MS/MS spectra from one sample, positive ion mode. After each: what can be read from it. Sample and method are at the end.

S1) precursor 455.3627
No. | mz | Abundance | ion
1 | 55.055 | 8 | C4H7+
2 | 67.054 | 19 | C5H7+
3 | 69.070 | 23 | C5H9+
4 | 72.044 | 17 | C3H6NO+
5 | 79.054 | 12 | C6H7+
6 | 81.070 | 16 | C6H9+
7 | 86.096 | 100 | C5H12N+
8 | 93.070 | 21 | C7H9+
9 | 95.085 | 9 | C7H11+
10 | 105.070 | 10 | C8H9+
11 | 109.101 | 8 | C8H13+
12 | 117.070 | 8 | C9H9+
13 | 119.085 | 10 | C9H11+
14 | 121.101 | 9 | 
15 | 128.107 | 56 | C7H14NO+
16 | 131.085 | 8 | C10H11+
17 | 145.133 | 79 | C7H17N2O+
18 | 455.359 | 16 | C29H47N2O2+ (precursor)
Result: Likely formula C29H46N2O2 ([M+H]+, ion C29H47N2O2+). Estimated probability 0.85. Retention time: 7.7 min.

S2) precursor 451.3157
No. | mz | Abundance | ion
1 | 55.054 | 26 | C4H7+
2 | 67.054 | 8 | C5H7+
3 | 79.054 | 10 | C6H7+
4 | 81.070 | 9 | C6H9+
5 | 83.085 | 15 | C6H11+
6 | 84.081 | 35 | C5H10N+
7 | 97.101 | 27 | C7H13+
8 | 107.086 | 12 | C8H11+
9 | 125.096 | 24 | C8H13O+
10 | 134.096 | 10 | C9H12N+
11 | 138.128 | 12 | C9H16N+
12 | 204.174 | 91 | C14H22N+
13 | 258.185 | 8 | C17H24NO+
14 | 267.206 | 62 | C15H27N2O2+
15 | 276.195 | 17 | C17H26NO2+
16 | 290.211 | 29 | C18H28NO2+
17 | 353.242 | 20 | C19H33N2O4+ loss of C6H10O
18 | 451.315 | 100 | C25H43N2O5+ (precursor)
Result: Likely formula C25H42N2O5 ([M+H]+, ion C25H43N2O5+). Estimated probability 0.72. Retention time: 6.0 min.

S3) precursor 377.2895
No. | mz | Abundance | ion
1 | 55.054 | 35 | C4H7+
2 | 67.054 | 59 | C5H7+
3 | 69.070 | 36 | C5H9+
4 | 79.054 | 29 | C6H7+
5 | 81.070 | 100 | C6H9+
6 | 85.065 | 45 | C5H9O+
7 | 93.070 | 57 | C7H9+
8 | 95.085 | 80 | C7H11+
9 | 105.070 | 31 | C8H9+
10 | 107.085 | 45 | C8H11+
11 | 109.101 | 51 | C8H13+
12 | 121.101 | 42 | 
13 | 123.117 | 26 | C9H15+
14 | 149.132 | 36 | C11H17+
15 | 305.247 | 60 | C20H33O2+ loss of H8O4
16 | 323.257 | 45 | C20H35O3+ loss of 3 H2O
17 | 359.267 | 25 | 
18 | 377.285 | 29 | 
Result: Likely formula C20H40O6 ([M+H]+, ion C20H41O6+). Estimated probability 0.90. Retention time: 5.1 min.

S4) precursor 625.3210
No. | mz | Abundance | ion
1 | 55.054 | 37 | C4H7+
2 | 83.085 | 35 | C6H11+
3 | 180.102 | 20 | C10H14NO2+
4 | 243.150 | 13 | C15H19N2O+
5 | 287.139 | 13 | C16H19N2O3+
6 | 301.154 | 38 | C17H21N2O3+
7 | 329.172 | 20 | C18H23N3O3+•
8 | 346.191 | 45 | C22H24N3O+
9 | 414.177 | 31 | C22H26N2O6+•
10 | 415.181 | 22 | C17H27N4O8+
11 | 422.205 | 37 | C24H28N3O4+
12 | 464.216 | 45 | C26H30N3O5+
13 | 482.226 | 41 | C26H32N3O6+
14 | 499.230 | 27 | C26H33N3O7+•
15 | 500.237 | 100 | C26H34N3O7+
16 | 589.298 | 52 | 
17 | 607.312 | 59 | C33H43N4O7+ loss of H2O
18 | 625.320 | 85 | C33H45N4O8+ (precursor)
Result: Likely formula C33H44N4O8 ([M+H]+, ion C33H45N4O8+). Likely class: Tetrapyrroles and derivatives. Estimated probability 0.93. Retention time: 5.6 min.

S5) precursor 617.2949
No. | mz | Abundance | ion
1 | 118.065 | 17 | C8H8N+
2 | 120.081 | 41 | C8H10N+
3 | 146.060 | 40 | C9H8NO+
4 | 164.070 | 78 | C9H10NO2+
5 | 166.086 | 16 | C9H12NO2+
6 | 180.102 | 41 | C10H14NO2+
7 | 223.123 | 14 | C15H15N2+
8 | 237.103 | 17 | 
9 | 250.110 | 14 | C16H14N2O+•
10 | 251.117 | 36 | C16H15N2O+
11 | 265.133 | 72 | C17H17N2O+
12 | 269.128 | 16 | C16H17N2O2+
13 | 283.144 | 17 | C17H19N2O2+
14 | 285.159 | 43 | C17H21N2O2+
15 | 311.139 | 99 | C18H19N2O3+
16 | 347.159 | 21 | C18H23N2O5+
17 | 430.212 | 100 | C26H28N3O3+
18 | 599.284 | 66 | C34H39N4O6+ loss of H2O
Result: Likely formula C34H40N4O7 ([M+H]+, ion C34H41N4O7+). Estimated probability 0.99. Retention time: 5.5 min.
Possible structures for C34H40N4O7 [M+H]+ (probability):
C=CC1=C(C)C(Cc2[nH]c(C3c4[nH]c(Cc5[nH]c(C=O)c(C)c5CC)c(C)c4C(O)C3C(=O)O)c(CCC(=O)O)c2C)NC1=O (in silico) (0.18)
other (0.82)

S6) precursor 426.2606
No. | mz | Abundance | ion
1 | 57.070 | 22 | C4H9+
2 | 62.060 | 18 | C2H8NO+
3 | 67.054 | 16 | C5H7+
4 | 69.070 | 19 | C5H9+
5 | 79.054 | 14 | C6H7+
6 | 81.070 | 35 | C6H9+
7 | 93.070 | 22 | C7H9+
8 | 95.085 | 42 | C7H11+
9 | 105.070 | 32 | C8H9+
10 | 107.085 | 32 | C8H11+
11 | 109.101 | 26 | C8H13+
12 | 119.085 | 29 | C9H11+
13 | 121.101 | 17 | 
14 | 133.101 | 22 | C10H13+
15 | 159.116 | 14 | C12H15+
16 | 189.164 | 16 | C14H21+
17 | 203.142 | 14 | C14H19O+
18 | 285.242 | 100 | C17H33O3+
Result: Level 3: LPE 14:0 | C19H40NO7P | [M+H]+. Retention time: 7.3 min.

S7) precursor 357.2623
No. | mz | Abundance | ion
1 | 55.054 | 28 | C4H7+
2 | 67.054 | 46 | C5H7+
3 | 69.070 | 31 | C5H9+
4 | 79.054 | 27 | C6H7+
5 | 81.070 | 63 | C6H9+
6 | 93.070 | 43 | C7H9+
7 | 95.085 | 47 | C7H11+
8 | 107.085 | 30 | C8H11+
9 | 109.101 | 34 | C8H13+
10 | 119.085 | 15 | C9H11+
11 | 121.101 | 34 | 
12 | 123.117 | 14 | C9H15+
13 | 131.085 | 12 | C10H11+
14 | 133.101 | 15 | 
15 | 147.117 | 15 | C11H15+
16 | 275.199 | 51 | 
17 | 293.210 | 100 | 
18 | 325.236 | 27 | 
Result: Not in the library, but it fragments like FA 18:1;O2 offset by +42.0106 = +C2H2O. That gives C20H36O5 ([M+H]+). The formula is firmer than the structure. Retention time: 7.4 min.

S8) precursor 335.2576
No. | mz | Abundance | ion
1 | 55.054 | 7 | C4H7+
2 | 67.054 | 5 | C5H7+
3 | 69.070 | 7 | C5H9+
4 | 79.054 | 6 | C6H7+
5 | 81.070 | 11 | C6H9+
6 | 93.070 | 6 | C7H9+
7 | 95.085 | 13 | C7H11+
8 | 107.085 | 6 | C8H11+
9 | 109.065 | 14 | C7H9O+
10 | 109.102 | 4 | C8H13+
11 | 121.101 | 5 | 
12 | 122.072 | 4 | 
13 | 123.080 | 32 | C8H11O+
14 | 135.080 | 7 | C9H11O+
15 | 151.112 | 40 | C10H15O+
16 | 179.143 | 33 | C12H19O+
17 | 279.196 | 5 | 
18 | 335.257 | 100 | C21H35O3+ (precursor)
Result: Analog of FA 18:4 ethyl ester; mass difference +30.0106, +CH2O. That gives C21H34O3 ([M+H]+). The formula is firmer than the structure. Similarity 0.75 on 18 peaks. Retention time: 7.9 min.

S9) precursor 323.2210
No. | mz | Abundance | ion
1 | 55.054 | 16 | C4H7+
2 | 67.054 | 20 | C5H7+
3 | 79.054 | 16 | C6H7+
4 | 81.070 | 14 | C6H9+
5 | 93.070 | 13 | C7H9+
6 | 95.085 | 8 | C7H11+
7 | 99.080 | 9 | C6H11O+
8 | 107.085 | 14 | C8H11+
9 | 109.101 | 11 | C8H13+
10 | 125.096 | 13 | C8H13O+
11 | 135.080 | 9 | C9H11O+
12 | 165.091 | 100 | C10H13O2+
13 | 171.101 | 10 | C9H15O3+
14 | 193.122 | 25 | C12H17O2+
15 | 203.127 | 13 | C10H19O4+
16 | 245.189 | 10 | C17H25O+ loss of C2H6O3
17 | 263.200 | 8 | C17H27O2+ loss of C2H4O2
18 | 291.195 | 84 | C18H27O3+ loss of CH4O
Result: Composition C19H31O4+; not identified further. Estimated probability 0.98. Retention time: 7.6 min.

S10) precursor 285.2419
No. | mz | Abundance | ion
1 | 55.054 | 31 | C4H7+
2 | 57.070 | 45 | C4H9+
3 | 67.054 | 25 | C5H7+
4 | 69.070 | 47 | C5H9+
5 | 79.054 | 16 | C6H7+
6 | 81.070 | 36 | C6H9+
7 | 83.085 | 27 | C6H11+
8 | 85.101 | 79 | C6H13+
9 | 95.085 | 51 | C7H11+
10 | 97.101 | 27 | C7H13+
11 | 107.085 | 18 | C8H11+
12 | 109.101 | 25 | C8H13+
13 | 111.117 | 17 | C8H15+
14 | 113.096 | 86 | C7H13O+
15 | 133.101 | 20 | C10H13+
16 | 217.195 | 31 | 
17 | 235.205 | 21 | 
18 | 271.226 | 100 | 
Result: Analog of FA 18:2;O; mass difference -12.0000, -C. So [M+H]+ of C17H32O3. The formula is firmer than the structure. Retention time: 7.9 min.

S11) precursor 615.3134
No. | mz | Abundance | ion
1 | 148.073 | 21 | C7H11NNaO+
2 | 162.055 | 10 | C9H8NO2+
3 | 202.084 | 88 | C10H13NNaO2+
4 | 203.086 | 4 | 
5 | 208.060 | 9 | C10H10NO4+
6 | 230.937 | 3 | 
7 | 311.136 | 11 | 
8 | 314.154 | 5 | C22H20NO+
9 | 315.167 | 100 | C16H24N2NaO3+
10 | 326.157 | 4 | C14H25NNaO6+
11 | 327.167 | 74 | 
12 | 615.312 | 44 | C33H44N4NaO6+ (precursor)
Result: Likely formula C33H44N4O6 ([M+Na]+, ion C33H44N4NaO6+). Estimated probability 0.96. Retention time: 7.0 min.
Possible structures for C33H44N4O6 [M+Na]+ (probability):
C=CC1=C(C)C(Cc2[nH]c(CC3=C(CCC(=O)O)C(C)C(=CC4NC(=O)C(C)C4CC)N3)c(CCC(=O)O)c2C)NC1=O (0.14)
other (0.86)

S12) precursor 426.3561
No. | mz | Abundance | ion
1 | 55.054 | 3 | 
2 | 57.034 | 4 | C3H5O+
3 | 57.070 | 6 | C4H9+
4 | 58.065 | 3 | 
5 | 60.081 | 11 | C3H10N+
6 | 62.060 | 5 | C2H8NO+
7 | 69.070 | 4 | C5H9+
8 | 71.085 | 5 | C5H11+
9 | 81.070 | 5 | C6H9+
10 | 85.028 | 100 | C4H5O2+
11 | 95.085 | 4 | 
12 | 144.101 | 3 | 
13 | 285.242 | 17 | C17H33O3+
14 | 426.357 | 60 | C25H48NO4+ (precursor)
Result: CAR 18:1, C25H47NO4, [M+H]+; acylcarnitine by its class-specific fragments. Retention time: 6.8 min.

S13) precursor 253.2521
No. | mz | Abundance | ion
1 | 55.054 | 15 | C4H7+
2 | 57.070 | 100 | C4H9+
3 | 59.049 | 10 | C3H7O+
4 | 67.054 | 34 | C5H7+
5 | 69.070 | 11 | C5H9+
6 | 71.085 | 91 | C5H11+
7 | 73.064 | 8 | C4H9O+
8 | 81.070 | 60 | C6H9+
9 | 83.085 | 9 | C6H11+
10 | 95.085 | 25 | C7H11+
11 | 97.101 | 17 | C7H13+
12 | 109.101 | 30 | C8H13+
13 | 111.117 | 8 | C8H15+
14 | 123.117 | 33 | C9H15+
15 | 137.132 | 13 | C10H17+
16 | 141.127 | 74 | C9H17O+
17 | 235.241 | 13 | C17H31+ loss of H2O
18 | 253.252 | 77 | C17H33O+ (precursor)
Result: Composition C17H33O+; not identified further. Likely class: Fatty Acyls. Estimated probability 1.00. Retention time: 8.5 min.

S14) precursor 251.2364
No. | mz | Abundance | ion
1 | 55.018 | 61 | C3H3O+
2 | 55.054 | 24 | C4H7+
3 | 59.049 | 60 | C3H7O+
4 | 67.054 | 18 | C5H7+
5 | 69.070 | 56 | C5H9+
6 | 79.054 | 9 | C6H7+
7 | 81.070 | 21 | C6H9+
8 | 83.049 | 18 | C5H7O+
9 | 93.070 | 19 | C7H9+
10 | 95.049 | 10 | C6H7O+
11 | 95.085 | 28 | C7H11+
12 | 97.064 | 9 | C6H9O+
13 | 97.101 | 10 | C7H13+
14 | 117.091 | 10 | 
15 | 121.101 | 12 | 
16 | 139.112 | 56 | C9H15O+
17 | 167.142 | 12 | C11H19O+ loss of C6H12
18 | 251.236 | 100 | C17H31O+ (precursor)
Result: Composition C17H31O+; not identified further. Estimated probability 0.99. Retention time: 8.2 min.
Possible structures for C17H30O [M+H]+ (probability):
heptadeca-7,10-dien-9-one, CCCCCCC=CC(=O)C=CCCCCCC (0.30)
other (0.70)

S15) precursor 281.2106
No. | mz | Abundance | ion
1 | 55.054 | 71 | C4H7+
2 | 67.054 | 83 | C5H7+
3 | 69.070 | 89 | C5H9+
4 | 79.054 | 52 | C6H7+
5 | 81.070 | 100 | C6H9+
6 | 83.085 | 74 | C6H11+
7 | 93.070 | 55 | C7H9+
8 | 95.085 | 79 | C7H11+
9 | 97.101 | 44 | C7H13+
10 | 105.070 | 24 | C8H9+
11 | 107.085 | 44 | C8H11+
12 | 109.101 | 39 | C8H13+
13 | 119.085 | 25 | C9H11+
14 | 121.101 | 57 | 
15 | 133.101 | 32 | C10H13+
16 | 137.096 | 27 | C9H13O+
17 | 249.184 | 80 | C16H25O2+ loss of CH4O
18 | 281.210 | 35 | C17H29O3+ (precursor)
Result: Composition C17H29O3+; not identified further. Estimated probability 1.00. Retention time: 6.0 min.

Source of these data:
Source: Mus musculus
Mass spectrometer: Q Exactive
Sample: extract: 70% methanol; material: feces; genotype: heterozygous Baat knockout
Title: BAAT knockout mouse metabolome
Accession: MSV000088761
